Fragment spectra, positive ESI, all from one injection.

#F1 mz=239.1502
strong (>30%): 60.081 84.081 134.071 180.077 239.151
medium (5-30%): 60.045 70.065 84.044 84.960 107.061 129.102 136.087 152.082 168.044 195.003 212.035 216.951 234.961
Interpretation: Composition C11H19N4O2+; not identified further. Retention 0.2 min.
Peak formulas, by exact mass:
  239.151 C11H19N4O2+ (precursor)
  180.077 C8H10N3O2+ (C3H9N lost)
  152.082 C7H10N3O+ (C4H9NO lost)
  136.087 C7H10N3+
  134.071 C7H8N3+
  129.102 C6H13N2O+
  107.061 C6H7N2+
  84.081 C5H10N+
  84.044 C4H6NO+
  70.065 C4H8N+
  60.081 C3H10N+
  60.045 C2H6NO+

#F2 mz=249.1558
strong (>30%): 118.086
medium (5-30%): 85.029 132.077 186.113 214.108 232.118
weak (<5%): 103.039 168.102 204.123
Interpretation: Composition C9H21N4O4+; not identified further. Another ion of the same compound would help confirm this. Retention 0.3 min.
Peak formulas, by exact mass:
  132.077 C4H10N3O2+
  118.086 C5H12NO2+
  85.029 C4H5O2+

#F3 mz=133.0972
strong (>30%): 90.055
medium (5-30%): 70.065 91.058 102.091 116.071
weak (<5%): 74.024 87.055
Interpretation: Ion C5H13N2O2+, likely [M+H]+ of C5H12N2O2; structure open. Retention 0.2 min.
Peak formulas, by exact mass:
  116.071 C5H10NO2+ (NH3 lost)
  90.055 C3H8NO2+ (C2H5N lost)
  87.055 C3H7N2O+ (C2H6O lost)
  70.065 C4H8N+ (CH5NO2 lost)
Ranked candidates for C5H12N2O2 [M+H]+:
  2-(1-aminoethylamino)propanoic acid, CC(N)NC(C)C(=O)O: 46%
  other: 54%
